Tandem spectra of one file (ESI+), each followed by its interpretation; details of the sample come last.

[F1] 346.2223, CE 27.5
93.0703, 100 = C7H9+;
67.0549, 95 = C5H7+;
81.0704, 85 = C6H9+;
91.0546, 73 = C7H7+;
109.1014, 68 = C8H13+;
79.0548, 61 = C6H7+;
83.0497, 56 = C5H7O+;
95.0860, 53 = C7H11+;
173.1171, 52 = C9H17O3+;
55.0550, 47 = C4H7+;
105.0702, 47 = C8H9+;
71.0498, 43 = C4H7O+;
123.0804, 41 = C8H11O+;
95.0495, 37 = C6H7O+;
107.0857, 36 = C8H11+;
119.0857, 28 = C9H11+;
69.0706, 25 = C5H9+;
83.0860, 21 = C6H11+
Result: Ion C17H32NO6+, likely [M+NH4]+ of C17H28O6; structure open. (p = 0.95).

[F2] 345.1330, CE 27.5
299.0913, 100 = C17H15O5+ (C2H6O lost);
327.1221, 72 = C19H19O5+ (H2O lost);
345.1327, 55 = C19H21O6+ precursor;
268.0726, 44 = C16H12O4+•;
269.0805, 38 = C16H13O4+ (C3H8O2 lost);
239.0698, 38 = C15H11O3+;
111.0445, 34 = C6H7O2+;
267.1011, 34 = C17H15O3+ (C2H6O3 lost);
198.0670, 29 = C13H10O2+•;
256.0732, 24 = C15H12O4+•;
211.0757, 20 = C14H11O2+;
243.0642, 20;
239.1060, 19;
241.0849, 18;
253.0865, 17 = C16H13O3+ (C3H8O3 lost);
139.0391, 16 = C7H7O3+;
240.0778, 16 = C15H12O3+•;
213.0549, 16 = C13H9O3+
Result: Ion C19H21O6+, likely [M+H]+ of C19H20O6; structure open. Class: 2-arylbenzofuran flavonoids. (p = 0.97).

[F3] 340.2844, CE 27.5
135.1167, 100 = C10H15+;
93.0702, 90 = C7H9+;
107.0858, 85 = C8H11+;
79.0547, 76 = C6H7+;
69.0705, 35 = C5H9+;
97.0651, 17 = C6H9O+;
153.1272, 14 = C10H17O+;
67.0550, 13 = C5H7+;
81.0704, 13 = C6H9+;
91.0547, 11 = C7H7+;
109.1014, 10 = C8H13+;
57.0706, 9 = C4H9+;
83.0861, 9 = C6H11+;
55.0550, 8 = C4H7+;
105.0701, 8 = C8H9+;
95.0860, 7 = C7H11+;
95.0495, 6 = C6H7O+;
133.1010, 5 = C10H13+
Result: Ion C20H38NO3+, likely [M+NH4]+ of C20H34O3; structure open. (p = 0.93).

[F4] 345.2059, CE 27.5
81.0704, 100 = C6H9+;
105.0702, 86 = C8H9+;
133.1012, 64 = C10H13+;
109.0650, 58 = C7H9O+;
193.0858, 52 = C11H13O3+;
91.0546, 50 = C7H7+;
67.0549, 46 = C5H7+;
109.1014, 44 = C8H13+;
93.0702, 43 = C7H9+;
95.0495, 42 = C6H7O+;
133.0647, 33 = C9H9O+;
123.1171, 32 = C9H15+;
79.0548, 31 = C6H7+;
151.1117, 27 = C10H15O+;
118.0414, 26 = C8H6O+•;
71.0497, 25 = C4H7O+;
95.0858, 24 = C7H11+;
107.0856, 24 = C8H11+
Result: The ion is C21H29O4+. (p = 1.00).

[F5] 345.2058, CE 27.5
81.0704, 100 = C6H9+;
105.0702, 84 = C8H9+;
109.0650, 65 = C7H9O+;
193.0857, 62 = C11H13O3+;
133.1010, 56 = C10H13+;
91.0546, 42 = C7H7+;
109.1014, 42 = C8H13+;
133.0647, 40 = C9H9O+;
67.0549, 39 = C5H7+;
95.0494, 36 = C6H7O+;
93.0703, 35 = C7H9+;
118.0413, 31 = C8H6O+•;
79.0547, 29 = C6H7+;
123.1170, 28 = C9H15+;
69.0705, 27 = C5H9+;
107.0858, 23 = C8H11+;
71.0498, 22 = C4H7O+;
95.0859, 22 = C7H11+
Result: The ion is C21H29O4+. (p = 1.00).

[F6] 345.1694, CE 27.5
177.0908, 100 = C11H13O2+;
137.0596, 52 = C8H9O2+;
163.0751, 28 = C10H11O2+;
131.0491, 23 = C9H7O+;
151.0753, 16 = C9H11O2+;
103.0545, 11 = C8H7+;
117.0700, 6 = C9H9+;
195.1012, 6 = C11H15O3+;
122.0363, 5;
221.1166, 5 = C13H17O3+;
162.0675, 4;
175.0752, 4 = C11H11O2+
Result: The ion is C20H25O5+. (p = 1.00).

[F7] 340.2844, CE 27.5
93.0702, 100 = C7H9+;
107.0858, 80 = C8H11+;
135.1167, 72 = C10H15+;
79.0548, 59 = C6H7+;
133.1010, 53 = C10H13+;
69.0705, 39 = C5H9+;
105.0702, 27 = C8H9+;
81.0704, 24 = C6H9+;
67.0549, 24 = C5H7+;
91.0546, 20 = C7H7+;
109.1013, 11 = C8H13+;
97.0650, 10 = C6H9O+;
55.0551, 9 = C4H7+;
83.0861, 9 = C6H11+;
57.0707, 8 = C4H9+;
95.0860, 8 = C7H11+;
287.2365, 7 = C20H31O+ (2 H2O + NH3 lost);
269.2254, 7
Result: Ion C20H38NO3+, likely [M+NH4]+ of C20H34O3; structure open. (p = 0.91).

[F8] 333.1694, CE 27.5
131.0491, 100 = C9H7O+;
103.0546, 48 = C8H7+;
95.0495, 10 = C6H7O+;
91.0547, 9 = C7H7+;
93.0702, 8 = C7H9+;
81.0704, 8 = C6H9+;
79.0548, 8 = C6H7+;
67.0549, 7 = C5H7+;
107.0859, 7 = C8H11+;
105.0702, 6 = C8H9+;
81.0340, 6 = C5H5O+;
333.1686, 5 = C19H25O5+ precursor;
95.0857, 4 = C7H11+;
167.1066, 4 = C10H15O2+
Result: Ion C19H25O5+, likely [M+H]+ of C19H24O5; structure open. (p = 0.91).

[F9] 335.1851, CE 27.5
131.0491, 100 = C9H7O+;
103.0546, 48 = C8H7+;
81.0705, 19 = C6H9+;
107.0859, 14 = C8H11+;
109.1015, 12 = C8H13+;
105.0702, 11 = C8H9+;
67.0550, 10 = C5H7+;
151.1117, 9 = C10H15O+;
93.0703, 9 = C7H9+;
79.0548, 7 = C6H7+;
123.1168, 7 = C9H15+;
91.0547, 6 = C7H7+;
133.1011, 6 = C10H13+;
95.0861, 5 = C7H11+;
71.0497, 4 = C4H7O+;
95.0496, 4 = C6H7O+
Result: Ion C19H27O5+, likely [M+H]+ of C19H26O5; structure open. (p = 0.97).

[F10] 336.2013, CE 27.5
75.0446, 100 = C3H7O2+;
91.0547, 24 = C7H7+;
93.0702, 21 = C7H9+;
79.0548, 20 = C6H7+;
81.0703, 20 = C6H9+;
95.0495, 18 = C6H7O+;
71.0498, 15 = C4H7O+;
55.0550, 12 = C4H7+;
107.0859, 11 = C8H11+;
105.0704, 10 = C8H9+;
59.0499, 9 = C3H7O+;
73.0290, 8 = C3H5O2+;
67.0549, 8 = C5H7+;
83.0497, 7 = C5H7O+;
109.0652, 7 = C7H9O+;
119.0857, 6 = C9H11+
Result: Ion C15H30NO7+, likely [M+NH4]+ of C15H26O7; structure open. (p = 0.96).

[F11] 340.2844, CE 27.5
135.1167, 100 = C10H15+;
93.0702, 80 = C7H9+;
107.0858, 69 = C8H11+;
79.0548, 69 = C6H7+;
69.0706, 36 = C5H9+;
83.0860, 20 = C6H11+;
97.0651, 18 = C6H9O+;
153.1273, 14 = C10H17O+;
55.0551, 13 = C4H7+;
91.0547, 11 = C7H7+;
109.1014, 11 = C8H13+;
81.0704, 10 = C6H9+;
95.0857, 9 = C7H11+;
67.0549, 9 = C5H7+;
57.0707, 8 = C4H9+;
105.0702, 6 = C8H9+;
95.0496, 6 = C6H7O+;
133.1011, 5 = C10H13+
Result: Ion C20H38NO3+, likely [M+NH4]+ of C20H34O3; structure open. (p = 0.93).

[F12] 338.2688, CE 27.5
95.0859, 100 = C7H11+;
81.0704, 90 = C6H9+;
109.0651, 83 = C7H9O+;
69.0706, 53 = C5H9+;
67.0550, 46 = C5H7+;
93.0703, 44 = C7H9+;
105.0702, 43 = C8H9+;
119.0857, 41 = C9H11+;
107.0858, 36 = C8H11+;
79.0548, 33 = C6H7+;
91.0546, 31 = C7H7+;
109.1016, 29 = C8H13+;
55.0551, 26 = C4H7+;
133.1012, 26 = C10H13+;
99.0444, 25 = C5H7O2+;
145.1012, 24 = C11H13+;
121.1015, 20 = C9H13+;
95.0495, 20 = C6H7O+
Result: C20H36NO3+ fits the precursor and fragments; [M+NH4]+ of C20H32O3. Structure not assigned.

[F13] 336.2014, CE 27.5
57.0343, 100 = C3H5O+;
139.1116, 65 = C9H15O+;
121.1013, 40 = C9H13+;
93.0702, 19 = C7H9+;
81.0703, 16 = C6H9+;
85.0290, 14 = C4H5O2+;
91.0546, 13 = C7H7+;
79.0548, 12 = C6H7+;
95.0497, 11 = C6H7O+;
67.0549, 9 = C5H7+;
83.0497, 9 = C5H7O+;
105.0701, 8 = C8H9+;
97.0652, 8 = C6H9O+;
95.0860, 7 = C7H11+;
69.0706, 6 = C5H9+;
69.0342, 6 = C4H5O+;
97.0288, 6 = C5H5O2+;
107.0857, 6 = C8H11+
Result: Ion C15H30NO7+, likely [M+NH4]+ of C15H26O7; structure open. (p = 0.97).

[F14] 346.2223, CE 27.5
93.0703, 100 = C7H9+;
91.0546, 83 = C7H7+;
81.0704, 82 = C6H9+;
95.0494, 74 = C6H7O+;
115.0755, 67 = C6H11O2+;
79.0548, 66 = C6H7+;
137.0960, 64 = C9H13O+;
85.0289, 56 = C4H5O2+;
105.0700, 55 = C8H9+;
109.0650, 44 = C7H9O+;
67.0549, 41 = C5H7+;
83.0496, 37 = C5H7O+;
107.0858, 34 = C8H11+;
55.0550, 34 = C4H7+;
135.0800, 31 = C9H11O+;
71.0498, 29 = C4H7O+;
119.0857, 25 = C9H11+;
97.0651, 24 = C6H9O+
Result: Ion C17H32NO6+, likely [M+NH4]+ of C17H28O6; structure open. (p = 0.97).

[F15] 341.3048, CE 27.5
69.0706, 100 = C5H9+;
83.0861, 64 = C6H11+;
55.0551, 55 = C4H7+;
81.0704, 47 = C6H9+;
95.0859, 47 = C7H11+;
97.1015, 40 = C7H13+;
57.0707, 36 = C4H9+;
109.1014, 27 = C8H13+;
71.0862, 25 = C5H11+;
107.0858, 20 = C8H11+;
67.0550, 19 = C5H7+;
93.0703, 17 = C7H9+;
111.1169, 15 = C8H15+;
105.0701, 15 = C8H9+;
133.1011, 15 = C10H13+;
119.0858, 13 = C9H11+;
121.1012, 13 = C9H13+;
123.1166, 13 = C9H15+
Result: The ion is C21H41O3+. (p = 1.00).

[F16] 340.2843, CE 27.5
135.1167, 100 = C10H15+;
93.0702, 88 = C7H9+;
107.0858, 65 = C8H11+;
79.0547, 56 = C6H7+;
69.0706, 24 = C5H9+;
81.0703, 13 = C6H9+;
91.0546, 11 = C7H7+;
153.1273, 11 = C10H17O+;
133.1012, 9 = C10H13+;
97.0650, 8 = C6H9O+;
109.1014, 8 = C8H13+;
67.0549, 8 = C5H7+;
55.0551, 6 = C4H7+;
105.0701, 6 = C8H9+;
83.0860, 5 = C6H11+;
57.0707, 5 = C4H9+;
95.0856, 4 = C7H11+
Result: Ion C20H38NO3+, likely [M+NH4]+ of C20H34O3; structure open. (p = 0.93).

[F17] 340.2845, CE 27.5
93.0702, 100 = C7H9+;
107.0858, 85 = C8H11+;
135.1167, 83 = C10H15+;
79.0547, 64 = C6H7+;
133.1010, 41 = C10H13+;
69.0705, 34 = C5H9+;
109.1015, 29 = C8H13+;
67.0549, 28 = C5H7+;
105.0702, 24 = C8H9+;
91.0546, 24 = C7H7+;
81.0704, 21 = C6H9+;
95.0859, 13 = C7H11+;
55.0550, 13 = C4H7+;
97.0652, 12 = C6H9O+;
57.0707, 11 = C4H9+;
83.0862, 10 = C6H11+;
119.0855, 9 = C9H11+;
153.1276, 9 = C10H17O+
Result: Ion C20H38NO3+, likely [M+NH4]+ of C20H34O3; structure open. (p = 0.92).

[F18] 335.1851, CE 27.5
131.0491, 100 = C9H7O+;
103.0546, 50 = C8H7+;
81.0704, 19 = C6H9+;
107.0860, 10 = C8H11+;
93.0703, 9 = C7H9+;
67.0549, 8 = C5H7+;
105.0702, 8 = C8H9+;
79.0548, 7 = C6H7+;
123.1169, 7 = C9H15+;
91.0546, 6 = C7H7+;
109.1016, 6 = C8H13+;
151.1120, 5 = C10H15O+;
95.0860, 5 = C7H11+;
83.0496, 5 = C5H7O+;
133.1012, 4 = C10H13+;
95.0495, 4 = C6H7O+
Result: The ion is C19H27O5+. (p = 1.00).

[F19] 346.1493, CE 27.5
184.0966, 100 = C9H14NO3+;
124.0756, 49 = C7H10NO+;
138.0912, 40 = C8H12NO+;
166.0859, 38 = C9H12NO2+;
120.0808, 14 = C8H10N+;
85.0289, 14 = C4H5O2+;
110.0967, 13 = C7H12N+;
121.0648, 11 = C8H9O+;
95.0858, 11 = C7H11+;
148.0756, 11 = C9H10NO+;
69.0342, 7 = C4H5O+;
108.0811, 6 = C7H10N+;
123.0802, 6 = C8H11O+;
93.0702, 5 = C7H9+;
86.0969, 4 = C5H12N+
Result: The ion is C15H24NO8+. (p = 0.98).

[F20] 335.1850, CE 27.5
131.0490, 100 = C9H7O+;
103.0545, 53 = C8H7+;
109.1014, 20 = C8H13+;
81.0704, 16 = C6H9+;
141.1271, 15 = C9H17O+;
133.1010, 15 = C10H13+;
169.1219, 14 = C10H17O2+;
67.0549, 13 = C5H7+;
98.9756, 12;
105.0701, 12 = C8H9+;
116.9860, 11;
107.0858, 10 = C8H11+;
69.0705, 7 = C5H9+;
91.0545, 7 = C7H7+;
151.1118, 6 = C10H15O+;
71.0498, 6 = C4H7O+;
93.0701, 6 = C7H9+;
317.1746, 6 = C19H25O4+ (H2O lost)
Result: The ion is C19H27O5+. (p = 1.00).

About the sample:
Species named by the depositors: Illicium henryi
Instrument: Q Exactive
Title: Reference metabolome of Illicium henryi, several tissues, redundant spectra removed
